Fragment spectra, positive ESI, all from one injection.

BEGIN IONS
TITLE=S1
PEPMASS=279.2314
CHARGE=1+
67.0546 72 C5H7+
69.0701 8 C5H9+
81.0700 100 C6H9+
93.0699 8 C7H9+
95.0855 88 C7H11+
107.0855 9 C8H11+
109.1012 37 C8H13+
121.1011 10 C9H13+
123.1168 25 C9H15+
131.0853 8 C10H11+
135.1170 8 C10H15+
137.1324 16 C10H17+
192.9115 15
279.2313 35 C18H31O2+ (precursor)
END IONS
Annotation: Composition C18H31O2+; not identified further. Class: Fatty Acyls. Confidence 1.00. Eluted at 6.3 min.

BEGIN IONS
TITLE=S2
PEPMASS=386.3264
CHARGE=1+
56.9993 3
60.0813 6 C3H10N+
65.0120 2
78.0582 3
85.0285 100 C4H5O2+
92.1222 2
120.9085 2
217.0656 3
241.2554 3
299.3285 3
386.3271 43 C22H44NO4+ (precursor)
END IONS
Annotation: Composition C22H44NO4+; not identified further. Class: Fatty Acyls. Confidence 0.95. Eluted at 6.3 min.

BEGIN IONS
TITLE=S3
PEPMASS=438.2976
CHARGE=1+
58.0657 3
69.0701 4
83.0857 3 C6H11+
84.0809 12 C5H10N+
95.0854 2 C7H11+
97.1013 2 C7H13+
155.0104 5 C3H8O5P+
266.2840 100 C18H36N+
267.2872 11
284.2944 43 C18H38NO+
285.2978 4
364.2611 5 C18H39NO4P+
420.2872 15 C21H43NO5P+
438.2976 15 C21H45NO6P+ (precursor)
END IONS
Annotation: C21H44NO6P, seen as [M+H]+: LPE O-16:1. Double-bond position and branching are not determined. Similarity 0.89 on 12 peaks. Eluted at 6.3 min.

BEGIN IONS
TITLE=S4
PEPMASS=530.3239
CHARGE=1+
55.0548 5 C4H7+
67.0545 20 C5H7+
69.0704 5 C5H9+
79.0548 12 C6H7+
81.0700 20 C6H9+
91.0546 11 C7H7+
93.0701 15 C7H9+
95.0859 17 C7H11+
105.0703 6 C8H9+
107.0860 5 C8H11+
119.0856 6 C9H11+
121.1013 6 C9H13+
133.1018 6 C10H13+
389.3052 100 C25H41O3+
END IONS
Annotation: Fragments are those of a lysophosphatidylethanolamine. Mass fits LPE 22:4, C27H48NO7P, as [M+H]+. Double-bond position and branching are not determined. Eluted at 6.3 min.

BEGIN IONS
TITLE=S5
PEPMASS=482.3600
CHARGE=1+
60.0812 4 C3H10N+
86.0964 10 C5H12N+
104.1070 100 C5H14NO+
105.1101 3
124.9997 5 C2H6O4P+
184.0733 14 C5H15NO4P+
340.2940 2
482.3605 12 C24H53NO6P+ (precursor)
END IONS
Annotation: LPC O-16:0, C24H52NO6P, [M+H]+ (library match). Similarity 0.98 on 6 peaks. Eluted at 6.4 min.

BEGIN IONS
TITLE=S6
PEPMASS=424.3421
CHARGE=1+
60.0812 15 C3H10N+
69.0702 7 C5H9+
75.0796 2
81.0702 3
85.0285 100 C4H5O2+
182.0497 3
221.8619 3
424.3421 43 C25H46NO4+ (precursor)
END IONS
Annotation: Composition C25H46NO4+; not identified further. Confidence 1.00. Eluted at 6.4 min.

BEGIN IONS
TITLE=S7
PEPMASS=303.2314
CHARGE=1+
67.0546 16 C5H7+
81.0701 11 C6H9+
91.0544 29 C7H7+
93.0700 12 C7H9+
95.0857 14 C7H11+
105.0697 10 C8H9+
131.0854 13 C10H11+
169.1013 10
175.1494 10
201.1277 11 C14H17O+
208.8842 13
226.8938 12
285.2219 9 C20H29O+
303.2310 100 C20H31O2+ (precursor)
END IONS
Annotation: Composition C20H31O2+; not identified further. Confidence 1.00. Eluted at 6.4 min.

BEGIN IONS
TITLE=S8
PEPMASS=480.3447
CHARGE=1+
60.0812 4
62.0604 14 C2H8NO+
69.0703 8 C5H9+
86.0965 50 C5H12N+
95.0855 6 C7H11+
104.1070 100 C5H14NO+
124.9998 30 C2H6O4P+
155.0101 6 C3H8O5P+
181.0260 20 C5H10O5P+
184.0733 36 C5H15NO4P+
240.0995 16 C8H19NO5P+
339.2892 48 C21H39O3+
340.2933 8
480.3446 69 C24H51NO6P+ (precursor)
END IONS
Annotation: Ion C24H51NO6P+, likely [M+H]+ of C24H50NO6P; structure open. Class: Glycerophospholipids. Confidence 0.92. Eluted at 6.4 min.

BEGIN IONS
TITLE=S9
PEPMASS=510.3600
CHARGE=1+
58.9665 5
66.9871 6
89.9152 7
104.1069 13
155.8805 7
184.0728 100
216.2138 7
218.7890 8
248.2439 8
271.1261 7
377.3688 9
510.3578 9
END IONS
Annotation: No confident match or formula. Eluted at 6.4 min.

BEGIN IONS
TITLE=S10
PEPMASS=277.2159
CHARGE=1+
67.0545 21 C5H7+
69.0702 13 C5H9+
79.0544 27 C6H7+
81.0700 32 C6H9+
93.0699 57 C7H9+
95.0856 28 C7H11+
105.0699 15 C8H9+
107.0855 38 C8H11+
121.1011 35 C9H13+
133.1012 16 C10H13+
135.1167 44 C10H15+
147.1170 13 C11H15+
149.1326 17 C11H17+
277.2158 100 C18H29O2+ (precursor)
END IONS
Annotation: Composition C18H29O2+; not identified further. Confidence 1.00. Eluted at 6.5 min.

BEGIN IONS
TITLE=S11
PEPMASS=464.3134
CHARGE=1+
67.0545 6 C5H7+
69.0702 6 C5H9+
81.0700 9 C6H9+
83.0856 6 C6H11+
84.0809 10 C5H10N+
95.0855 12 C7H11+
155.0105 6 C3H8O5P+
292.2993 100 C20H38N+
293.3013 10
310.3097 59 C20H40NO+
311.3137 7
390.2768 5 C20H41NO4P+
446.3026 22 C23H45NO5P+
464.3126 22 C23H47NO6P+ (precursor)
END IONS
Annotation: Ion C23H47NO6P+, likely [M+H]+ of C23H46NO6P; structure open. Class: Glycerophospholipids. Confidence 0.98. Eluted at 6.5 min.
Ranked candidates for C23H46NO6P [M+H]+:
CCCCCC=CCC=CCCCCCCCCNCCOP(=O)(O)OCC(O)CO (in silico): 0.13
none of these: 0.87

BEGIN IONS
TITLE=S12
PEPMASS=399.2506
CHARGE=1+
55.0547 37 C4H7+
57.0703 89 C4H9+
59.0495 8 C3H7O+
83.0856 31 C6H11+
98.9841 22 H4O4P+
101.0961 50 C6H13O+
124.9996 5 C2H6O4P+
143.0105 21 C2H8O5P+
199.0727 100 C6H16O5P+
200.0758 3
225.0882 2
299.1612 31 C12H28O6P+
399.2498 2 C18H40O7P+ (precursor)
END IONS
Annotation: Best structure, with high confidence: Tri(butoxyethyl)phosphate, CCCCOCCOP(=O)(OCCOCCCC)OCCOCCCC (C18H39O7P, [M+H]+). Class: Organic phosphoric acids and derivatives. Confidence 0.97. Eluted at 6.5 min.
Ranked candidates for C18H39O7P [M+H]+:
Tri(butoxyethyl)phosphate, CCCCOCCOP(=O)(OCCOCCCC)OCCOCCCC: 0.97
none of these: 0.03

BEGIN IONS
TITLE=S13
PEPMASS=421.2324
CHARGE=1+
141.0885 2
146.9818 55 C2H5NaO4P+
203.0445 7 C6H13NaO4P+
221.0548 17 C6H15NaO5P+
227.9685 1
276.1752 1
295.2064 1
321.1066 2 C11H23NaO7P+
321.1433 38 C12H27NaO6P+
359.2808 1
421.2322 100 C18H39NaO7P+ (precursor)
END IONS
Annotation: Ion C18H39NaO7P+, likely [M+Na]+ of C18H39O7P; structure open. Class: Organic phosphoric acids and derivatives. Confidence 1.00. Eluted at 6.5 min.
Ranked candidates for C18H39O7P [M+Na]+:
Tri(butoxyethyl)phosphate, CCCCOCCOP(=O)(OCCOCCCC)OCCOCCCC: 0.17
none of these: 0.83

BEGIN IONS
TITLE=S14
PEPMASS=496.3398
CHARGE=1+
60.0811 4
86.0965 22 C5H12N+
104.1069 93 C5H14NO+
124.9992 3
184.0732 100 C5H15NO4P+
185.0790 2
187.0426 2
319.2942 2
496.3386 11 C24H51NO7P+ (precursor)
END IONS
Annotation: lysophosphatidylcholine; LPC 16:0; C24H50NO7P; [M+H]+. Eluted at 6.6 min.

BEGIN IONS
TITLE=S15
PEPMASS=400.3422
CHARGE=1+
60.0812 12 C3H10N+
85.0285 100 C4H5O2+
144.1020 3
239.2376 2
341.2685 5 C20H37O4+
400.3420 31 C23H46NO4+ (precursor)
END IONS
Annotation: Composition C23H46NO4+; not identified further. Class: Fatty Acyls. Confidence 1.00. Eluted at 6.6 min.

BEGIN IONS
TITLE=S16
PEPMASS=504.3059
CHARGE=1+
119.1371 5
120.9664 21
161.0890 5
195.0023 8 C3H9NaO6P+
253.3202 5
285.7263 6
312.3604 6
341.3057 48 C21H41O3+
406.6624 5
443.2539 33 C21H41NaO6P+
461.2650 100 C21H43NaO7P+
462.2694 8
504.3061 9 C23H48NNaO7P+ (precursor)
END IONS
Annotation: C23H48NO7P, seen as [M+Na]+: LPE 18:0. Branching and the place of the chain on the backbone are not determined. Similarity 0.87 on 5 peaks. Eluted at 6.8 min.

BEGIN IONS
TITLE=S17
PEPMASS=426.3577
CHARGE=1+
60.0812 14 C3H10N+
85.0285 100 C4H5O2+
426.3578 31 C25H48NO4+ (precursor)
END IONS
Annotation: Composition C25H48NO4+; not identified further. Confidence 1.00. Eluted at 6.8 min.

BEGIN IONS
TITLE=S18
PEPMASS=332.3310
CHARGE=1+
58.0656 23 C3H8N+
71.0858 4 C5H11+
91.0542 72 C7H7+
95.0855 3
97.1014 3 C7H13+
217.7695 3
240.0996 4
240.2045 3
240.2690 38 C16H34N+
285.8519 6
289.8533 3
308.8688 5
314.0287 6
332.3307 100 C23H42N+ (precursor)
END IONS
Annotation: Composition C23H42N+; not identified further. Class: Benzene and substituted derivatives. Confidence 1.00. Eluted at 6.8 min.

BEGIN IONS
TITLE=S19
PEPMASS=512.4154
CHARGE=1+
87.0442 2
89.0597 100 C4H9O2+
133.0860 65 C6H13O3+
166.0461 2
177.1122 10 C8H17O4+
327.2020 24 C14H31O8+
END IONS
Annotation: Ion C26H58NO8+, likely [M+NH4]+ of C26H54O8; structure open. Class: Organooxygen compounds. Confidence 0.96. Eluted at 6.9 min.
Ranked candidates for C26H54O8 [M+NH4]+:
Dodecylheptaglycol, CCCCCCCCCCCCOCCOCCOCCOCCOCCOCCOCCO: 0.30
CCCCCCCCCCC(C)OCCOCCOCCOCCOCCOCCOCCO (in silico): 0.05
none of these: 0.65

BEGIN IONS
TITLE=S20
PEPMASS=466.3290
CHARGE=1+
84.0808 12 C5H10N+
98.9846 2
155.0105 3
294.3151 100 C20H40N+
295.3190 14
312.3261 40 C20H42NO+
313.3281 2
392.2931 3
448.3165 15
466.3298 16 C23H49NO6P+ (precursor)
END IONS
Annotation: Ion C23H49NO6P+, likely [M+H]+ of C23H48NO6P; structure open. Class: Glycerophospholipids. Confidence 0.97. Eluted at 7.0 min.
Ranked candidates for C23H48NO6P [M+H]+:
CCCCCCCCC=CCCCCCCCCNCCOP(=O)(O)OCC(O)CO (in silico): 0.09
none of these: 0.91

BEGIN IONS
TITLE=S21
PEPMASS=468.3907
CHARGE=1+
89.0597 100
133.0859 56
177.1121 20
239.1494 2
283.1746 40 C12H27O7+
295.3187 7
END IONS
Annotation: Ion C24H54NO7+, likely [M+NH4]+ of C24H50O7; structure open. Confidence 0.90. Eluted at 7.0 min.
Ranked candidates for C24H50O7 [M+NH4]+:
Hexaethylene glycol monododecyl ether, CCCCCCCCCCCCOCCOCCOCCOCCOCCOCCO: 0.15
CCCCCCCCCCC(C)OCCOCCOCCOCCOCCOCCO (in silico): 0.05
CCCCCCCC(CCCC)OCCOCCOCCOCCOCCOCCO: 0.04
none of these: 0.76

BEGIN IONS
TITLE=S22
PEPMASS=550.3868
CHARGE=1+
60.0812 4
86.0965 19 C5H12N+
104.1070 86 C5H14NO+
124.9998 8 C2H6O4P+
184.0733 100 C5H15NO4P+
185.0765 2
550.3870 7 C28H57NO7P+ (precursor)
END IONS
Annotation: Fragments are those of a lysophosphatidylcholine. Mass fits LPC 20:1, C28H56NO7P, as [M+H]+. Double-bond position and branching are not determined. Eluted at 7.0 min.

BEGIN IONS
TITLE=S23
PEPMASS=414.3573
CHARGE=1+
60.0811 11 C3H10N+
82.8826 2
85.0285 100 C4H5O2+
127.9000 3
157.9599 3
178.2206 3
414.3583 29 C24H48NO4+ (precursor)
END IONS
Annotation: Composition C24H48NO4+; not identified further. Class: Fatty Acyls. Confidence 0.96. Eluted at 7.0 min.

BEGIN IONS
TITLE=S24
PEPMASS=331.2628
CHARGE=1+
67.0547 13 C5H7+
81.0702 17 C6H9+
83.0859 6 C6H11+
91.0543 25 C7H7+
93.0701 6 C7H9+
95.0858 14 C7H11+
105.0698 32 C8H9+
119.0854 30 C9H11+
131.0857 22 C10H11+
133.1017 15 C10H13+
145.1014 6 C11H13+
215.1814 7
285.8528 6
331.2626 100 C22H35O2+ (precursor)
END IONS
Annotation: Composition C22H35O2+; not identified further. Confidence 1.00. Eluted at 7.0 min.

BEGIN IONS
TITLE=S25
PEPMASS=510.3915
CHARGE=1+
60.0813 4 C3H10N+
86.0963 13 C5H12N+
104.1069 100 C5H14NO+
124.9997 4 C2H6O4P+
184.0737 16 C5H15NO4P+
215.0367 3
217.8468 4
221.9350 4
222.8787 3
387.1604 4
510.3918 7 C26H57NO6P+ (precursor)
END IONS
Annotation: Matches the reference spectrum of LPC O-18:0: C26H56NO6P, ion [M+H]+. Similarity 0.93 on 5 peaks. Eluted at 7.0 min.

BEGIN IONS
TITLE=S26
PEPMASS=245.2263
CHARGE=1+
67.0545 14 C5H7+
81.0700 17 C6H9+
93.0699 17 C7H9+
95.0856 26 C7H11+
107.0855 12 C8H11+
119.0857 12 C9H11+
121.1011 22 C9H13+
133.1010 25 C10H13+
147.1168 17 C11H15+
149.1323 11 C11H17+
161.1322 35 C12H17+
163.1480 16 C12H19+
175.1479 20 C13H19+
245.2261 100 C18H29+ (precursor)
END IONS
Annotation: Composition C18H29+; not identified further. Confidence 1.00. Eluted at 7.3 min.

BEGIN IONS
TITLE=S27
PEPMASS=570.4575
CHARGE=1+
87.0440 3
89.0597 100 C4H9O2+
133.0859 59 C6H13O3+
177.1122 19 C8H17O4+
221.1378 2
283.1743 3
371.2271 18 C16H35O9+
END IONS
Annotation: Ion C29H64NO9+, likely [M+NH4]+ of C29H60O9; structure open. Class: Organooxygen compounds. Confidence 0.96. Eluted at 7.3 min.
Ranked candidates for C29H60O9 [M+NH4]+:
CCCCCCCCCCCC(C)OCCOCCOCCOCCOCCOCCOCCOCCO: 0.26
CCCCCCCCCCCCCOCCOCCOCCOCCOCCOCCOCCOCCO: 0.14
CCCCCCCCCCC(CC)OCCOCCOCCOCCOCCOCCOCCOCCO (in silico): 0.04
CCCCCCC(CCCCCC)OCCOCCOCCOCCOCCOCCOCCOCCO (in silico): 0.03
none of these: 0.53

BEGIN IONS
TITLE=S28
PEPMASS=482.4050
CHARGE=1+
89.0597 100
133.0860 55
177.1129 17
195.1208 2
283.1746 31 C12H27O7+
284.1781 3
341.3045 3
END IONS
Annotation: Ion C25H56NO7+, likely [M+NH4]+ of C25H52O7; structure open. Class: Organooxygen compounds. Confidence 0.93. Eluted at 7.3 min.
Ranked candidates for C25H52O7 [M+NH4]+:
CCCCCCCCCCCCCOCCOCCOCCOCCOCCOCCO: 0.28
CCCCCCCCCCCC(C)OCCOCCOCCOCCOCCOCCO (in silico): 0.06
none of these: 0.66

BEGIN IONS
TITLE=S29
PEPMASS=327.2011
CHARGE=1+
80.0664 7
89.0598 100 C4H9O2+
95.0161 13
133.0860 52 C6H13O3+
152.0447 6
188.1980 8
234.9002 8
235.8950 26
263.8903 29
END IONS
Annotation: Best structure, with high confidence: heptaethylene glycol, OCCOCCOCCOCCOCCOCCOCCO (C14H30O8, [M+H]+). Class: Organooxygen compounds. Confidence 0.98. Eluted at 7.3 min.
Ranked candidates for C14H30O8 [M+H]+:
heptaethylene glycol, OCCOCCOCCOCCOCCOCCOCCO: 0.98
none of these: 0.02

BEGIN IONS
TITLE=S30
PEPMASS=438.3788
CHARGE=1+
89.0597 100
90.0629 3
133.0859 67
151.0965 4
177.1120 8
239.1488 54 C10H23O6+
240.1520 3
319.1932 7
337.2047 5
END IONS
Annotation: Ion C23H52NO6+, likely [M+NH4]+ of C23H48O6; structure open. Class: Organooxygen compounds. Confidence 0.97. Eluted at 7.4 min.
Ranked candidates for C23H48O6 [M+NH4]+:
2-[2-[2-[2-(2-tridecoxyethoxy)ethoxy]ethoxy]ethoxy]ethanol, CCCCCCCCCCCCCOCCOCCOCCOCCOCCO: 0.14
CCCCCCCCCCCC(C)OCCOCCOCCOCCOCCO (in silico): 0.09
CCCCCCCC(CCCCC)OCCOCCOCCOCCOCCO: 0.03
none of these: 0.74

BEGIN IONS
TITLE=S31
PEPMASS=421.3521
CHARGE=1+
52.0405 3
57.0704 4
62.9211 3
89.0597 100
90.0630 4
133.0860 51
177.1118 5
187.8602 4
195.1225 21 C8H19O5+
232.0513 4
239.1488 25 C10H23O6+
END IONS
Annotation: Ion C23H49O6+, likely [M+H]+ of C23H48O6; structure open. Class: Organooxygen compounds. Confidence 0.98. Eluted at 7.4 min.
Ranked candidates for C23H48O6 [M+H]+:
2-[2-[2-[2-(2-tridecoxyethoxy)ethoxy]ethoxy]ethoxy]ethanol, CCCCCCCCCCCCCOCCOCCOCCOCCOCCO: 0.16
CCCCCCCCCCCC(C)OCCOCCOCCOCCOCCO (in silico): 0.08
none of these: 0.76

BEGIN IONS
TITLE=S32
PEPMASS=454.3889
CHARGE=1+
52.9996 3
60.0812 11 C3H10N+
85.0285 100 C4H5O2+
205.1194 3
259.8973 3
417.1373 4
443.1557 3
451.9686 4
454.3889 39 C27H52NO4+ (precursor)
END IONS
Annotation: Composition C27H52NO4+; not identified further. Class: Fatty Acyls. Confidence 1.00. Eluted at 7.4 min.

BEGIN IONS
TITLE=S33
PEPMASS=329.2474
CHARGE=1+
81.0699 14 C6H9+
91.0540 10 C7H7+
95.0855 10 C7H11+
109.1012 17 C8H13+
119.0855 17 C9H11+
121.1013 21 C9H13+
131.0856 10 C10H11+
133.1010 18 C10H13+
135.1170 10 C10H15+
145.1013 10 C11H13+
147.1168 10 C11H15+
187.1487 10 C14H19+
201.1635 11 C15H21+
329.2468 100 C22H33O2+ (precursor)
END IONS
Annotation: Composition C22H33O2+; not identified further. Class: Fatty Acyls. Confidence 1.00. Eluted at 7.7 min.

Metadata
Source: Mus musculus
Mass spectrometer: Q Exactive
Preparation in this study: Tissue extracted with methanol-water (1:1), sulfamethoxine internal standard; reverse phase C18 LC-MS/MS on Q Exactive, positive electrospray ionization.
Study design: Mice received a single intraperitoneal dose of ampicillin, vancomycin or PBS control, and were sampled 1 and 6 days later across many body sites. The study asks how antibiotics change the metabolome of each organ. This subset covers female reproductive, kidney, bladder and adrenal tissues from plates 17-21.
Extract: methanol-water (1:1)
Sex: female
Method: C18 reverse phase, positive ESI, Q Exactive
Dataset: ABX 3D Mouse Plates 17-21
MassIVE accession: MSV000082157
